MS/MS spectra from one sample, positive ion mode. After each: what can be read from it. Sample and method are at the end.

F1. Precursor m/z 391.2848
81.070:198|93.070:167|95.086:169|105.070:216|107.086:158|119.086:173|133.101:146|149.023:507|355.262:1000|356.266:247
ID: Fragments: 355.262 C24H35O2+, 105.070 C8H9+, 81.070 C6H9+. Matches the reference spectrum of cholic acid. Formula C24H40O5, ion [M+H-H2O]+, structure C(CC(=O)O)C(C)C1CCC2C3C(O)CC4CC(O)CCC4(C)C3CC(O)C12C. Stereochemistry is not determined. Elutes at 2.7 min.

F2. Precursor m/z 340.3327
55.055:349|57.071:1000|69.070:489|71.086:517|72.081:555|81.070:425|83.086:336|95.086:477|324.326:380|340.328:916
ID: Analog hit: FA 19:1 amide of spermidine | [M+H]+ | delta -84.0939 | -C6H12. Ion C20H42N3O+, neutral C20H41N3O. The scaffold is a hypothesis. Elutes at 5.7 min.

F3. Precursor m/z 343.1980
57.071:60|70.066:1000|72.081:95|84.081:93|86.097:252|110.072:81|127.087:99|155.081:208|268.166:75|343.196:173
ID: Fragments: 86.097 C5H12N+, 70.066 C4H8N+. Ion C15H27N4O5+, likely [M+H]+ of C15H26N4O5; structure open. Likely class: Polypeptides. Elutes at 1.6 min.

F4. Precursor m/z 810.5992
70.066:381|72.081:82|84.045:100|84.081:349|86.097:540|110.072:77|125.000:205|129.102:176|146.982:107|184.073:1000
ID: Main product ions: 184.073 C5H15NO4P+, 86.097 C5H12N+, 70.066 C4H8N+. Lipid PC 38:4 (C46H84NO8P, [M+H]+); chains and positions are not fixed. Elutes at 6.0 min.

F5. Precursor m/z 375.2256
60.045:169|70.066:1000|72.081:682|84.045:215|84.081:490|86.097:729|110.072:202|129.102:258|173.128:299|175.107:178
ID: Ion C16H31N4O6+, likely [M+H]+ of C16H30N4O6; structure open. Likely class: Polypeptides. Elutes at 2.1 min.

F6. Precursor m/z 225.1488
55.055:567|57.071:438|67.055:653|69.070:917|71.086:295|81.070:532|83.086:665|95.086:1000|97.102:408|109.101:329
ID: Fragments: 95.086 C7H11+, 83.086 C6H11+, 69.070 C5H9+. The ion is best explained as C13H21O3+. Elutes at 0.1 min.

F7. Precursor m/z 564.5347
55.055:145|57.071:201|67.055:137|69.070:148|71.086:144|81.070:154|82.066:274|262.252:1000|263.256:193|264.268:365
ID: Main product ions: 264.268 C18H34N+, 262.252 C18H32N+. Lipid: Cer 36:2;O2 (C36H69NO3, [M+H]+). Elutes at 4.3 min.

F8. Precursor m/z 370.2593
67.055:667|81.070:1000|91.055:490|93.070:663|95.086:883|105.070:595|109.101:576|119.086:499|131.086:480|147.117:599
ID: The ion is C20H36NO5+. Elutes at 2.7 min.

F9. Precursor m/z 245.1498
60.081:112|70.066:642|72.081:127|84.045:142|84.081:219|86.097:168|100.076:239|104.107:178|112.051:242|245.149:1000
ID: The ion is C11H21N2O4+. Elutes at 0.4 min.

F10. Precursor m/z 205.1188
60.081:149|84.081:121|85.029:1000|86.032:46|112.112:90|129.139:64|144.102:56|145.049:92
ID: Best ion formula, uncertain: C8H17N2O4+. Elutes at 0.5 min.
Ranked candidates for C8H17N2O4 [M]+: 0.11 (2-carbamoyloxy-3-carboxypropyl)-trimethylazanium, C[N+](C)(C)CC(CC(=O)O)OC(N)=O; 0.89 not listed

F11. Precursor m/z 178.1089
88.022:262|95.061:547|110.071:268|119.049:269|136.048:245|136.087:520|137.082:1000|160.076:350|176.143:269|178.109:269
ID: Fragments: 137.082 C6H9N4+, 136.087 C7H10N3+, 110.071 C5H8N3+, 95.061 C5H7N2+. The ion is C8H12N5+. Elutes at 5.3 min.

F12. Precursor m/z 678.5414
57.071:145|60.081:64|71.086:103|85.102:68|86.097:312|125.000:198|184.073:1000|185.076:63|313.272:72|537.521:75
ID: The ion is C37H77NO7P+. Likely class: Glycerophospholipids. Elutes at 4.2 min.

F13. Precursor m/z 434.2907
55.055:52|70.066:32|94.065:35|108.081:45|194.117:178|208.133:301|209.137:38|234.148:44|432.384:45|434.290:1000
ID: Peaks explained: 208.133 C12H18NO2+, 194.117 C11H16NO2+, 55.055 C4H7+. Best ion formula, uncertain: C25H40NO5+. Elutes at 2.5 min.

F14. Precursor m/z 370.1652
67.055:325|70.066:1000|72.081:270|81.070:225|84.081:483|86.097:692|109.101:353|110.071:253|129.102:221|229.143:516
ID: Peaks explained: 109.101 C8H13+, 86.097 C5H12N+, 84.081 C5H10N+, 70.066 C4H8N+. Best formula C21H23NO5 as [M+H]+; not identified further. Elutes at 2.3 min.

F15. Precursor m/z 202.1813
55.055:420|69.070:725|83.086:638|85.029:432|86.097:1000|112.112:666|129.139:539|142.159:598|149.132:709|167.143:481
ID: The ion is C11H24NO2+. Elutes at 2.5 min.

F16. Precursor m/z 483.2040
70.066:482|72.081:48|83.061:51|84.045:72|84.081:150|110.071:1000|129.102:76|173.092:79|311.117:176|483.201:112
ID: Assigned ions: 311.117 C13H19N4O3S+, 110.071 C5H8N3+, 70.066 C4H8N+. Ion C20H31N6O6S+, likely [M+H]+ of C20H30N6O6S; structure open. Likely class: Carboxylic acids and derivatives. Elutes at 2.1 min.
Ranked candidates for C20H30N6O6S [M+H]+: 0.23 CSCCC(NC(C)=O)C(=O)NC(Cc1cnc[nH]1)C(=O)N1CCCC1C(=O)NCC(=O)O (in silico); 0.77 not listed

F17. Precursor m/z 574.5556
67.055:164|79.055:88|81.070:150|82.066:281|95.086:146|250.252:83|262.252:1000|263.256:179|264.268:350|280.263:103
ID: Assigned ions: 264.268 C18H34N+, 262.252 C18H32N+. Lipid: Cer 38:2;O2 (C38H73NO3, [M+H-H2O]+). Elutes at 4.7 min.

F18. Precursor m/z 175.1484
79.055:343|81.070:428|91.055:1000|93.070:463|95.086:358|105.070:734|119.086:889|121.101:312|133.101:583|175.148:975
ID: The ion is C13H19+. Elutes at 0.1 min.

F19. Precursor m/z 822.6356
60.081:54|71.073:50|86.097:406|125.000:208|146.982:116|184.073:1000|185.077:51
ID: The ion is C46H90NNaO7P+. Likely class: Glycerophospholipids. This ion alone may not settle the call. Elutes at 5.6 min.

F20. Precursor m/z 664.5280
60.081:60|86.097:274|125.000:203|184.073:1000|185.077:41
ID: Fragment formulas: 184.073 C5H15NO4P+, 125.000 C2H6O4P+, 86.097 C5H12N+. ether phosphatidylcholine; PC O-28:0; C36H74NO7P; [M+H]+. Only the total of carbons and double bonds is known. Elutes at 4.0 min.

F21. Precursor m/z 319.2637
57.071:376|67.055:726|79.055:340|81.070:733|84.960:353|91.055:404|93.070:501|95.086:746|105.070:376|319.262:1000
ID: Formula C21H34O2 ([M+H]+), rings plus double bonds: 5. No structure assigned. Elutes at 5.8 min.

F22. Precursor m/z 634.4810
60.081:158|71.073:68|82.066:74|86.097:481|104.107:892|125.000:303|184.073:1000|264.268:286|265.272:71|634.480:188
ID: Ion C34H69NO7P+, likely [M+H]+ of C34H68NO7P; structure open. Elutes at 3.5 min.

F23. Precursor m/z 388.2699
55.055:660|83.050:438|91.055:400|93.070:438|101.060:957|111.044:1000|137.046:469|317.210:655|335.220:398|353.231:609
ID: The ion is C20H38NO6+. Likely class: Fatty Acyls. Elutes at 2.5 min.

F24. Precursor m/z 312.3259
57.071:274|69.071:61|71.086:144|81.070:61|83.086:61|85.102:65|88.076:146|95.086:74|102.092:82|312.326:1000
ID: Fragments: 88.076 C4H10NO+, 71.086 C5H11+, 57.071 C4H9+. The ion is C20H42NO+. Likely class: Fatty Acyls. May be an in-source fragment. Elutes at 3.5 min.

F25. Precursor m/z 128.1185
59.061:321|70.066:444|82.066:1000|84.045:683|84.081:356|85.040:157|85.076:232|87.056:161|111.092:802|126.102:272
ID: Assigned ions: 111.092 C6H11N2+, 82.066 C5H8N+, 70.066 C4H8N+. The ion is C6H14N3+. Elutes at 5.1 min.

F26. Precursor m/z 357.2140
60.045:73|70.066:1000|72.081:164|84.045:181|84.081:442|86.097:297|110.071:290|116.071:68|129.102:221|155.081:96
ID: Fragments: 84.081 C5H10N+, 70.066 C4H8N+. Ion C16H29N4O5+, likely [M+H]+ of C16H28N4O5; structure open. Elutes at 2.0 min.

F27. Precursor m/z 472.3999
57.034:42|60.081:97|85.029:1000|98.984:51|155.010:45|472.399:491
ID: [M+H]+ of CAR 20:0;O, C27H53NO5 (rule-based lipid annotation). Only the carbons, unsaturation and extra oxygens of the chain are known. Elutes at 3.1 min.

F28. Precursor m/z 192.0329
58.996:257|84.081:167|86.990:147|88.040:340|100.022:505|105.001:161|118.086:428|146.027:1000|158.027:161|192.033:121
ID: Ion C6H10NO4S+, likely [M+H]+ of C6H9NO4S; structure open. Likely class: Carboxylic acids and derivatives. Elutes at 0.4 min.
Ranked candidates for C6H9NO4S [M+H]+: 0.30 2-methyl-1,3-thiazolidine-2,4-dicarboxylic acid, CC1(C(=O)O)NC(C(=O)O)CS1; 0.12 2-(carboxymethyl)-1,3-thiazolidine-4-carboxylic acid, O=C(O)CC1NC(C(=O)O)CS1; 0.09 thiomorpholine-3,5-dicarboxylic acid, O=C(O)C1CSCC(C(=O)O)N1; 0.05 thiomorpholine-2,5-dicarboxylic acid, O=C(O)C1CSC(C(=O)O)CN1; 0.44 not listed

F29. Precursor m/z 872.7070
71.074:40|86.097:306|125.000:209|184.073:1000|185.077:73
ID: Peaks explained: 184.073 C5H15NO4P+, 125.000 C2H6O4P+, 86.097 C5H12N+. Fragments are those of a phosphatidylcholine. Mass fits PC 42:1, C50H98NO8P, as [M+H]+. Sum composition; the individual chains are not resolved. Elutes at 4.4 min.

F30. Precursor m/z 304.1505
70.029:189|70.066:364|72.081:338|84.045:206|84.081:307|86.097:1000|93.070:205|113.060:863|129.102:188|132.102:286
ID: Best ion formula, uncertain: C12H22N3O6+. Elutes at 1.2 min.
Ranked candidates for C12H21N3O6 [M+H]+: 0.15 Asp-Gly-Ile, CCC(C)C(NC(=O)CNC(=O)C(N)CC(=O)O)C(=O)O; 0.13 Asp-Gly-Leu, CC(C)CC(NC(=O)CNC(=O)C(N)CC(=O)O)C(=O)O; 0.08 Gly-Asp-Ile, CCC(C)C(NC(=O)C(CC(=O)O)NC(=O)CN)C(=O)O; 0.04 Leu-Gly-Asp, CC(C)CC(N)C(=O)NCC(=O)NC(CC(=O)O)C(=O)O; 0.04 Gly-Asp-Leu, CC(C)CC(NC(=O)C(CC(=O)O)NC(=O)CN)C(=O)O; 0.56 not listed

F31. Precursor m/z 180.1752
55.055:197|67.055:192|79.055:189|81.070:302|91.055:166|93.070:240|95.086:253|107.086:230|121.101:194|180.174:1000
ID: Assigned ions: 95.086 C7H11+, 93.070 C7H9+, 81.070 C6H9+. The ion is C12H22N+. May be an in-source fragment. Elutes at 2.6 min.

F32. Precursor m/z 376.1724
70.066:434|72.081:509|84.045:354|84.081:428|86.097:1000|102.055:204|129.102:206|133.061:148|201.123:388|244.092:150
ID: Peaks explained: 86.097 C5H12N+, 84.081 C5H10N+, 72.081 C4H10N+, 70.066 C4H8N+. Ion C15H26N3O8+, likely [M+H]+ of C15H25N3O8; structure open. Elutes at 1.0 min.

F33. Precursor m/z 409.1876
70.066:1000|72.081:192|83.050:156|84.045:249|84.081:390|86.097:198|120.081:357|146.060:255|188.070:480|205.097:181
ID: Assigned ions: 188.070 C11H10NO2+, 84.081 C5H10N+, 70.066 C4H8N+. The ion is C22H25N4O4+. Elutes at 1.3 min.
Ranked candidates for C22H24N4O4 [M+H]+: 0.18 NCC(=O)NC(Cc1ccccc1)C(=O)NC(Cc1c[nH]c2ccccc12)C(=O)O; 0.09 NC(Cc1ccccc1)C(=O)NCC(=O)NC(Cc1c[nH]c2ccccc12)C(=O)O; 0.73 not listed

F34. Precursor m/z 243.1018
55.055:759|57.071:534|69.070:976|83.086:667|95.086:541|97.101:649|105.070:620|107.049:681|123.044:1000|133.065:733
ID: Level 4: C15H15O3+. Elutes at 0.1 min.

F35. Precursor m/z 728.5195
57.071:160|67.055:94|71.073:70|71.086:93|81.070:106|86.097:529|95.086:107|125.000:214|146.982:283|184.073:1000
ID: Ion C40H75NO8P+, likely [M+H]+ of C40H74NO8P; structure open. Likely class: Glycerophospholipids. Elutes at 3.9 min.

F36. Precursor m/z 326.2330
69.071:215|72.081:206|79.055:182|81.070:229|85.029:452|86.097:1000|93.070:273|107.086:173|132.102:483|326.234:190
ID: The ion is C18H32NO4+. Elutes at 2.7 min.
Ranked candidates for C18H31NO4 [M+H]+: 0.21 N-<9,10-dihydrojasmonoyl>-(S)-isoleucine, CCCCCC1C(=O)CCC1CC(=O)NC(C(=O)O)C(C)CC; 0.79 not listed

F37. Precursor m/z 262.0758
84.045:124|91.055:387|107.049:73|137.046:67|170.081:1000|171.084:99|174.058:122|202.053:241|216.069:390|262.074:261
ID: The ion is C10H16NO5S+. Likely class: Carboxylic acids and derivatives. Elutes at 2.5 min.
Ranked candidates for C10H17NO6S [M+H-H2O]+: 0.06 O=C(O)CCCC(NC(CCS)C(=O)O)C(=O)O; 0.04 CSCCC(NC(CCC(=O)O)C(=O)O)C(=O)O; 0.90 not listed

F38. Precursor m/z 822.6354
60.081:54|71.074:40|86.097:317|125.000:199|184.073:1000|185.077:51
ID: The ion is C46H90NNaO7P+. This ion alone may not settle the call. Elutes at 5.0 min.

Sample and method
Organism or sample type: Mus musculus
Mass spectrometer: Q Exactive Plus
Treatment: benznidazole
Intestine segment position: C
Time: 10 days of treatment
Material: large intestine tissue
Health: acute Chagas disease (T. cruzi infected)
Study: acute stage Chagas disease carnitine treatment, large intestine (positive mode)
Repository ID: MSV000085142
